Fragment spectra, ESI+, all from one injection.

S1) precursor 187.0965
BIG PEAKS: 95.0856 [C7H11+ (loss of C2H4O4)]; 123.0805; 151.0756 [C9H11O2+ (loss of 2 H2O)] | MID-SIZE PEAKS: 81.0701 [C6H9+]; 99.0806 [C6H11O+ (loss of C3H4O3)]; 105.0700 [C8H9+ (loss of CH6O4)]; 109.0649 [C7H9O+ (loss of C2H6O3)]; 141.0911 [C8H13O2+ (loss of CH2O2)]; 155.0340; 169.0861 [C9H13O3+ (loss of H2O)]
Annotation?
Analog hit: a known compound | CC=CC(CC(=O)O)CC(=O)O | [M+H]+ | delta +14.0157 | +CH2. So [M+H]+ of C9H14O4. Treat the relationship as a lead only. Elutes at 86 s.

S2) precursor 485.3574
BIG PEAKS: 102.0915 [C5H12NO+]; 229.1549 [C11H21N2O3+]; 485.3588 [C26H49N2O6+ (precursor)] | MID-SIZE PEAKS: 70.0655 [C4H8N+]; 84.0448 [C4H6NO+]; 123.1168 [C9H15+]; 129.0659 [C5H9N2O2+]; 140.0681; 285.1673; 302.1960 [C15H28NO5+]
Which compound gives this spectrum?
Likely formula C26H48N2O6 ([M+H]+, ion C26H49N2O6+). Confidence 0.94. Elutes at 96 s.
Structure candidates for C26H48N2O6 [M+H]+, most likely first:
  CC1(C)CC(OC(=O)CCC(=O)OC2CC(C)(C)N(CCO)C(C)(C)C2)CC(C)(C)N1CCO: 45%
  CC(O)N1C(C)(C)CC(OC(=O)CCC(=O)OC2CC(C)(C)N(C(C)O)C(C)(C)C2)CC1(C)C: 16%
  CCON1C(C)(C)CC(OC(=O)CCC(=O)OC2CC(C)(C)N(OCC)C(C)(C)C2)CC1(C)C: 13%
  CC1(C)CC(C(CC(=O)O)(C(=O)O)C2CC(C)(C)N(CCO)C(C)(C)C2)CC(C)(C)N1CCO: 4%
  not listed: 22%

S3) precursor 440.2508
BIG PEAKS: 70.0655 [C4H8N+]; 127.0867 [C6H11N2O+]; 155.0817 [C7H11N2O2+] | MID-SIZE PEAKS: 183.1495 [C10H19N2O+]; 241.1411 [C11H19N3O3+•]; 252.1344 [C12H18N3O3+]; 286.1760 [C13H24N3O4+]; 337.2233 [C17H29N4O3+]; 365.2198; 440.2528 [C20H34N5O6+ (precursor)]
Identity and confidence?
Likely formula C20H33N5O6 ([M+H]+, ion C20H34N5O6+). Confidence 0.98. Elutes at 99 s.
Structure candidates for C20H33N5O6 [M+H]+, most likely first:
  CCC(C)C(NC(=O)C1CCCN1C(=O)C1CCCN1C(=O)CN)C(=O)NCC(=O)O (in silico): 8%
  CC(C)CC(NC(=O)C1CCCN1C(=O)C1CCCN1C(=O)CN)C(=O)NCC(=O)O (in silico): 4%
  not listed: 88%

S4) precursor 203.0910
BIG PEAKS: 139.0755 [C8H11O2+ (loss of CH2O2 + H2O)] | MID-SIZE PEAKS: 83.0858 [C6H11+]; 93.0700 [C7H9+]; 107.0856 [C8H11+ (loss of CH4O5)]; 111.0805 [C7H11O+ (loss of C2H4O4)]; 121.0649 [C8H9O+ (loss of CH6O4)]; 156.1386; 167.0705 [C9H11O3+ (loss of 2 H2O)]; 167.1070 | SMALL PEAKS: 55.0548 [C4H7+]
Which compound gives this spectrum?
Level 3: related to the [M+H]+ ion of Azelaic acid, O=C(O)CCCCCCCC(=O)O, with +O -H2 (+13.9793 Da). Formula C9H14O5, [M+H]+. The formula is firmer than the structure. Elutes at 104 s.

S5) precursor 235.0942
BIG PEAKS: 81.0701 [C6H9+]; 93.0701 [C7H9+]; 95.0492 [C6H7O+]; 97.0648 [C6H9O+]; 99.0441 [C5H7O2+]; 109.0650 [C7H9O+]; 149.0965; 177.0915 [C11H13O2+ (loss of H3NaO2)]; 183.1381; 219.1007
Annotation?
Composition C11H16NaO4+; not identified further. Another ion of the same compound would help confirm this. Confidence 0.97. Elutes at 105 s.

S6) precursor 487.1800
BIG PEAKS: 85.0285 [C4H5O2+]; 103.0389 [C4H7O3+]; 127.0390 [C6H7O3+]; 145.0496 [C6H9O4+]; 181.0859 [C10H13O3+]; 209.0809 [C11H13O4+]; 247.0974 [C14H15O4+]; 261.1118 [C15H17O4+]; 265.1066 [C14H17O5+]; 289.1066 [C16H17O5+]
Identity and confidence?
Composition C22H31O12+; not identified further. Confidence 0.98. Elutes at 120 s.

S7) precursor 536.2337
BIG PEAKS: 85.0285 [C4H5O2+]; 103.0390 [C4H7O3+]; 127.0390 [C6H7O3+]; 145.0496 [C6H9O4+]; 163.0603 [C6H11O5+]; 167.0703 [C9H11O3+]; 213.1122 [C11H17O4+] | MID-SIZE PEAKS: 97.0285 [C5H5O2+]; 163.0755 [C10H11O2+]; 195.1016 [C11H15O3+]
What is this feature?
Likely formula C23H34O13 ([M+NH4]+, ion C23H38NO13+). Confidence 0.93. Elutes at 130 s.

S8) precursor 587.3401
BIG PEAKS: 60.0448 [C2H6NO+]; 70.0654 [C4H8N+]; 86.0965 [C5H12N+]; 157.0973 [C7H13N2O2+]; 185.0921 [C8H13N2O3+]; 254.1134 [C11H16N3O4+]; 272.1237 [C11H18N3O5+]; 367.1977; 385.2080 [C17H29N4O6+] | MID-SIZE PEAKS: 211.0965 [C11H15O4+]
Which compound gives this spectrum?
Likely formula C26H46N6O9 ([M+H]+, ion C26H47N6O9+). Class: Polypeptides. Confidence 0.99. Elutes at 138 s.

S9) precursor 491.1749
BIG PEAKS: 85.0286 [C4H5O2+]; 103.0390 [C4H7O3+]; 127.0390 [C6H7O3+]; 145.0496 [C6H9O4+]; 185.0809 [C9H13O4+] | MID-SIZE PEAKS: 153.0548 [C8H9O3+]; 237.0914 [C16H13O2+]; 251.0914 [C13H15O5+]; 293.1015 [C15H17O6+]; 295.1326 [C19H19O3+]
Best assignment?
Likely formula C21H30O13 ([M+H]+, ion C21H31O13+). Class: Saccharolipids. Confidence 0.99. Elutes at 144 s.
Structure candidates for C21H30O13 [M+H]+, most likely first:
  COc1cc(OC2OC(COC(=O)CC(C)(O)CC(=O)O)C(O)C(O)C2O)cc(OC)c1OC (in silico): 21%
  not listed: 79%

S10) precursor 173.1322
BIG PEAKS: 109.1013 [C8H13+ (loss of C5H4)]; 131.0855 [C10H11+ (loss of C3H6)]; 173.1326 [C13H17+ (precursor)] | MID-SIZE PEAKS: 67.0546 [C5H7+]; 95.0856 [C7H11+ (loss of C6H6)]; 142.0645; 145.1012 [C11H13+ (loss of C2H4)]; 150.0143; 151.0699; 158.1091 [C12H14+•]
Best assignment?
Composition C13H17+; not identified further. Confidence 0.97. Elutes at 152 s.

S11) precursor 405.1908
BIG PEAKS: 167.0703 [C9H11O3+] | MID-SIZE PEAKS: 107.0491 [C7H7O+]; 131.0491 [C9H7O+]; 161.0598 [C10H9O2+]; 163.0754 [C10H11O2+]; 181.0859 [C10H13O3+]; 193.0858 [C11H13O3+] | SMALL PEAKS: 133.0648 [C9H9O+]; 151.0754; 355.1543
Which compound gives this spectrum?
Composition C22H29O7+; not identified further. Confidence 1.00. Elutes at 157 s.

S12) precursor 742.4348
BIG PEAKS: 70.0654 [C4H8N+]; 183.1492 [C10H19N2O+]; 211.1441 [C11H19N2O2+]; 310.2118 [C16H28N3O3+] | MID-SIZE PEAKS: 86.0965 [C5H12N+]; 185.1648 [C10H21N2O+]; 187.1076 [C8H15N2O3+]; 312.1546 [C14H22N3O5+]; 425.2394; 524.3077
What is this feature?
Likely formula C34H59N7O11 ([M+H]+, ion C34H60N7O11+). Class: Carboxylic acids and derivatives. Confidence 1.00. Elutes at 161 s.

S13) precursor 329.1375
BIG PEAKS: 237.0910 [C16H13O2+ (loss of C3H8O3)]; 311.1268 [C19H19O4+ (loss of H2O)] | MID-SIZE PEAKS: 211.0754 [C14H11O2+]; 219.0806 [C16H11O+]; 225.0912 [C15H13O2+]; 241.0859 [C15H13O3+ (loss of C4H8O2)]; 249.0909 [C17H13O2+ (loss of C2H8O3)]; 265.1219 [C18H17O2+ (loss of CH2O2 + H2O)]; 275.1062 [C19H15O2+ (loss of 3 H2O)]; 293.1163 [C19H17O3+ (loss of 2 H2O)]
Identity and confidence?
Composition C19H21O5+; not identified further. Confidence 1.00. Elutes at 164 s.

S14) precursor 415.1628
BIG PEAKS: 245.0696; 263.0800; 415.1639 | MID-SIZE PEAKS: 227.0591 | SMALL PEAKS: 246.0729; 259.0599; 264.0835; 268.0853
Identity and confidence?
No annotation. Elutes at 167 s.

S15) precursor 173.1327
BIG PEAKS: 131.0856 [C10H11+ (loss of C3H6)]; 150.0143; 173.1326 [C13H17+ (precursor)] | MID-SIZE PEAKS: 67.0546 [C5H7+]; 81.0701 [C6H9+ (loss of C7H8)]; 109.1012 [C8H13+ (loss of C5H4)]; 122.0192; 142.0645; 145.1012 [C11H13+ (loss of C2H4)]; 158.1092 [C12H14+•]
Which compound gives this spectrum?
Composition C13H17+; not identified further. Confidence 1.00. Elutes at 185 s.
Structure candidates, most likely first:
  4,6,7-trimethyl-1,2,3,4-tetrahydronaphthalen-1-ol, Cc1cc2c(cc1C)C(O)CCC2C as [M+H-H2O]+: 9%
  2,2,4,7-tetramethyl-1,3-dihydroinden-1-ol, Cc1ccc(C)c2c1CC(C)(C)C2O as [M+H-H2O]+: 4%
  1,1,6-Trimethyl-1,2-dihydronaphthalene, Cc1ccc2c(c1)C=CCC2(C)C as [M+H]+: 3%
  not listed: 84%

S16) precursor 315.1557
BIG PEAKS: 211.0754; 225.0911; 279.1367 | MID-SIZE PEAKS: 81.0701 [C6H9+]; 109.0648 [C7H9O+]; 125.0961; 131.0492 [C9H7O+]; 199.0755; 237.0911; 241.0860
Best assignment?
Composition C17H24NaO4+; not identified further. Another ion of the same compound would help confirm this. Confidence 0.93. Elutes at 185 s.

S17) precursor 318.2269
BIG PEAKS: 71.0495 [C4H7O+]; 81.0701 [C6H9+]; 93.0699 [C7H9+]; 95.0856 [C7H11+]; 99.0441 [C5H7O2+]; 109.1012 [C8H13+]; 111.0804 [C7H11O+]; 127.1117 [C8H15O+]; 143.0704 [C7H11O3+]; 283.1900 [C16H27O4+ (loss of H2O + NH3)]
Identity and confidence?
Likely formula C16H28O5 ([M+NH4]+, ion C16H32NO5+). Confidence 0.93. Elutes at 195 s.

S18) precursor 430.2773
BIG PEAKS: 99.0441 [C5H7O2+]; 109.0648 [C7H9O+]; 123.0804; 125.0961; 127.0754 [C7H11O2+]; 127.1117 [C8H15O+]; 167.1068 [C10H15O2+]; 183.1017 [C10H15O3+]; 209.1171 [C12H17O3+]; 377.2324 [C22H33O5+ (loss of 2 H2O + NH3)]
Which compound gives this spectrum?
Likely formula C22H36O7 ([M+NH4]+, ion C22H40NO7+). Confidence 0.98. Elutes at 199 s.

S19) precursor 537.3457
BIG PEAKS: 537.3426 [C30H49O8+ (precursor)] | MID-SIZE PEAKS: 107.0856 [C8H11+]; 125.0961; 189.1130 [C9H17O4+]; 227.1278 [C12H19O4+]; 245.1372 [C12H21O5+] | SMALL PEAKS: 81.0700 [C6H9+]; 95.0856 [C7H11+]; 97.1012 [C7H13+]; 109.1013 [C8H13+]
Which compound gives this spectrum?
Composition C30H49O8+; not identified further. Confidence 0.93. Elutes at 219 s.

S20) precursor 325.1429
BIG PEAKS: 107.0491 [C7H7O+]; 133.0648 [C9H9O+]; 153.0547 [C8H9O3+]; 177.0547 [C10H9O3+]; 178.0625 [C10H10O3+•]; 325.1430 [C20H21O4+ (precursor)] | MID-SIZE PEAKS: 147.0804 [C10H11O+]; 179.0703 [C10H11O3+]; 185.0961 [C13H13O+]; 191.0702 [C11H11O3+]
What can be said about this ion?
Composition C20H21O4+; not identified further. Confidence 0.99. Elutes at 220 s.

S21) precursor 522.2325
BIG PEAKS: 325.1433 [C20H21O4+] | MID-SIZE PEAKS: 107.0492 [C7H7O+]; 133.0648 [C9H9O+]; 153.0547 [C8H9O3+]; 177.0547 [C10H9O3+]; 178.0625; 326.1466 | SMALL PEAKS: 147.0805 [C10H11O+]; 185.0962 [C13H13O+]; 191.0703 [C11H11O3+]
What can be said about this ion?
Likely formula C26H32O10 ([M+NH4]+, ion C26H36NO10+). Confidence 0.90. Elutes at 221 s.
Structure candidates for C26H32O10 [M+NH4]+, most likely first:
  Myricatomentoside I, COc1c2ccc(c1OC1OC(CO)C(O)C(O)C1O)CCCCC(=O)CCc1ccc(O)c(c1)O2: 15%
  COc1cc2ccc1Oc1cc(ccc1O)CCC(OC1OC(CO)C(O)C(O)C1O)CC(=O)CC2: 6%
  not listed: 79%

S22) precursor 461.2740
BIG PEAKS: 59.0496 [C3H7O+]; 107.0855 [C8H11+]; 125.0961; 163.1118 [C11H15O+]; 181.1222 [C11H17O2+]; 191.1066 [C12H15O2+]; 213.1121 [C11H17O4+]; 227.1278 [C12H19O4+]; 283.1536 [C15H23O5+]; 443.2648 [C23H39O8+ (loss of H2O)]
What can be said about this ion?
Ion formula probably C23H41O9+. Another ion of the same compound would help confirm this. Confidence 0.79. Elutes at 236 s.

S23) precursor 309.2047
BIG PEAKS: 81.0701 [C6H9+]; 93.0699 [C7H9+]; 95.0856 [C7H11+]; 99.0441 [C5H7O2+]; 99.0805 [C6H11O+]; 107.0856 [C8H11+]; 123.0804; 273.1844; 291.1948 [C18H27O3+ (loss of H2O)]; 309.2044 [C18H29O4+ (precursor)]
Annotation?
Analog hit: FA 18:3;O2 | [M+H-H2O]+ | delta +15.9949 | +O. Ion formula C18H29O4+. Treat the relationship as a lead only. Elutes at 240 s.

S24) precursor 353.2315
BIG PEAKS: 353.2303 [C20H33O5+ (precursor)] | MID-SIZE PEAKS: 81.0701 [C6H9+]; 93.0700 [C7H9+]; 95.0856 [C7H11+]; 99.0805 [C6H11O+]; 107.0856 [C8H11+]; 109.1012 [C8H13+]; 123.0805; 125.0961; 151.1119
What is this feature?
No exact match. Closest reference: FA 18:3;O ([M+H]+ 295.2268), shifted by +58.0055 (+C2H2O2). Likely C20H32O5, observed as [M+H]+. The link is tentative. Elutes at 245 s.

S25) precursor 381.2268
BIG PEAKS: 81.0701 [C6H9+]; 93.0700 [C7H9+]; 95.0856 [C7H11+]; 107.0855 [C8H11+]; 109.1013 [C8H13+]; 123.0804; 125.0961; 127.1117 [C8H15O+]; 133.1011; 381.2263 [C21H33O6+ (precursor)]
What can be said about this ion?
Ion formula probably C21H33O6+. Confidence 0.64. Elutes at 247 s.

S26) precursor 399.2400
BIG PEAKS: 97.1013 [C7H13+]; 109.1012 [C8H13+]; 125.0961; 189.1121 [C9H17O4+]; 399.2402 [C21H35O7+ (precursor)] | MID-SIZE PEAKS: 67.0546 [C5H7+]; 83.0857 [C6H11+]; 95.0856 [C7H11+]; 107.0856 [C8H11+]; 227.1279 [C12H19O4+]
What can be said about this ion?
Composition C21H35O7+; not identified further. Confidence 0.94. Elutes at 248 s.

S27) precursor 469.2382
BIG PEAKS: 469.2401 [C22H38NaO9+ (precursor)] | MID-SIZE PEAKS: 81.0701 [C6H9+]; 97.1012 [C7H13+]; 107.0855 [C8H11+]; 125.0961; 133.1011; 189.1119 [C9H17O4+]; 225.1104 [C10H18NaO4+]; 227.1275 [C12H19O4+]; 281.1359 [C13H22NaO5+]
Annotation?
Likely formula C22H38O9 ([M+Na]+, ion C22H38NaO9+). Confidence 0.91. Elutes at 251 s.

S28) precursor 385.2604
BIG PEAKS: 81.0701 [C6H9+]; 83.0856 [C6H11+]; 95.0856 [C7H11+]; 97.1013 [C7H13+]; 107.0856 [C8H11+]; 109.1012 [C8H13+]; 123.1168 [C9H15+]; 125.0961; 293.2106 [C18H29O3+ (loss of C3H8O3)]; 385.2596 [C21H37O6+ (precursor)]
What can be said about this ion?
Ion formula probably C21H37O6+. Confidence 0.81. Elutes at 254 s.

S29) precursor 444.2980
BIG PEAKS: 59.0496 [C3H7O+]; 81.0701 [C6H9+]; 93.0699 [C7H9+]; 95.0855 [C7H11+]; 99.0441 [C5H7O2+]; 107.0856 [C8H11+]; 125.0961; 133.1012; 139.0753 [C8H11O2+]; 163.1119 [C11H15O+]
Annotation?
Likely formula C23H38O7 ([M+NH4]+, ion C23H42NO7+). Confidence 0.94. Elutes at 260 s.

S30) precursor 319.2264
BIG PEAKS: 109.1012 [C8H13+]; 123.1168 [C9H15+]; 125.0961; 255.2106 [C19H27+ (loss of CH2O2 + H2O)]; 273.2209 [C19H29O+ (loss of CH2O2)]; 301.2159 [C20H29O2+ (loss of H2O)]; 319.2263 [C20H31O3+ (precursor)] | MID-SIZE PEAKS: 107.0855 [C8H11+]; 143.1067; 151.1118
What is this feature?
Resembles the [M+H-H2O]+ spectrum of 7-hydroxy-1,4a-dimethyl-9-oxo-7-propan-2-yl-2,3,4,4b,5,6,10,10a-octahydrophenanthrene-1-carboxylic acid (CC(C)C1(O)C=C2C(=O)CC3C(C)(C(=O)O)CCCC3(C)C2CC1, m/z 317.2111); the precursor differs by +H2. That gives C20H31O3+. Treat the relationship as a lead only. Elutes at 264 s.

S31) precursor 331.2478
BIG PEAKS: 81.0701 [C6H9+]; 85.1013 [C6H13+]; 95.0856 [C7H11+]; 107.0856 [C8H11+]; 113.0961 [C7H13O+]; 121.1012; 125.0961; 139.1117 [C9H15O+]; 277.2156 [C18H29O2+ (loss of 3 H2O)]; 295.2257 [C18H31O3+ (loss of 2 H2O)]
What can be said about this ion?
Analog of FA 18:1;O2; mass difference +15.9949, +O. Ion C18H35O5+, neutral C18H34O5. Treat the relationship as a lead only. Elutes at 270 s.

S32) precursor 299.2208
BIG PEAKS: 69.0702 [C5H9+]; 71.0859 [C5H11+]; 81.0701 [C6H9+]; 83.0857 [C6H11+]; 95.0856 [C7H11+]; 97.1012 [C7H13+]; 99.0805 [C6H11O+]; 109.1012 [C8H13+]; 145.1012 [C11H13+] | MID-SIZE PEAKS: 123.1168 [C9H15+]
What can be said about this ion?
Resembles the [M+H-H2O]+ spectrum of FA 18:1;O2 (m/z 297.2424); the precursor differs by +O -CH2. That gives C17H31O4+. The scaffold is a hypothesis. Elutes at 276 s.

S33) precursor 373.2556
BIG PEAKS: 373.2562 [C18H38NaO6+ (precursor)] | MID-SIZE PEAKS: 69.0702 [C5H9+]; 71.0859 [C5H11+]; 81.0701 [C6H9+]; 83.0857 [C6H11+]; 93.0699 [C7H9+]; 95.0856 [C7H11+]; 97.1013 [C7H13+]; 109.1012 [C8H13+]; 111.0805 [C7H11O+]
Annotation?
Likely formula C18H38O6 ([M+Na]+, ion C18H38NaO6+). Class: Organooxygen compounds. Another ion of the same compound would help confirm this. Confidence 0.92. Elutes at 286 s.

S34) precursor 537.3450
BIG PEAKS: 81.0700 [C6H9+]; 83.0857 [C6H11+]; 95.0856 [C7H11+]; 97.1012 [C7H13+]; 107.0855 [C8H11+]; 109.1012 [C8H13+]; 125.0961; 189.1120 [C9H17O4+]; 227.1277 [C12H19O4+]; 275.2001 [C18H27O2+]
Annotation?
Composition C30H49O8+; not identified further. Confidence 0.93. Elutes at 292 s.

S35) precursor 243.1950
BIG PEAKS: 71.0858 [C5H11+]; 81.0700 [C6H9+]; 95.0855 [C7H11+]; 99.0804 [C6H11O+]; 109.1012 [C8H13+]; 189.1637 [C14H21+ (loss of 3 H2O)] | MID-SIZE PEAKS: 57.0704 [C4H9+]; 97.1012 [C7H13+]; 123.1167 [C9H15+]; 243.1950 [C14H27O3+ (precursor)]
What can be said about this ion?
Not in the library, but it fragments like FA 18:2;O offset by -54.0470 = -C4H6. Ion C14H27O3+, neutral C14H26O3. The formula is firmer than the structure. Elutes at 297 s.

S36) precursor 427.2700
BIG PEAKS: 57.0704 [C4H9+]; 93.0700 [C7H9+]; 99.0441 [C5H7O2+]; 109.1012 [C8H13+]; 111.0441 [C6H7O2+]; 127.1118 [C8H15O+]; 163.1119 [C11H15O+]; 181.1224 [C11H17O2+]; 191.1066 [C12H15O2+]; 227.1279 [C12H19O4+]
Which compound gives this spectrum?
Precursor ion composition C23H39O7+; no structure assigned. Elutes at 303 s.

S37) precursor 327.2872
BIG PEAKS: 69.0702 [C5H9+]; 71.0859 [C5H11+]; 81.0701 [C6H9+]; 83.0857 [C6H11+]; 95.0856 [C7H11+]; 97.1012 [C7H13+]; 109.1012 [C8H13+]; 111.1168 [C8H15+]; 125.0961; 193.1223
What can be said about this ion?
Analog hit: FA 18:2;O | [M+H]+ | delta +30.0470 | +C2H6. That gives C20H38O3 ([M+H]+). The link is tentative. Elutes at 304 s.

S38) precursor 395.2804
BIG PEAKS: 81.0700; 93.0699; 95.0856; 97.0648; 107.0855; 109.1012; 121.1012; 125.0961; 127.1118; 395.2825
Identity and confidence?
No confident match or formula. Elutes at 304 s.

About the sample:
Source: Homo sapiens
Acquired on: Q Exactive
Method: C18 positive ESI, Q Exactive
Material: oral cavity
Extract: ethanol-water (9:1)
Clinical group: healthy
Title: Amerindians UrbanizationGradient
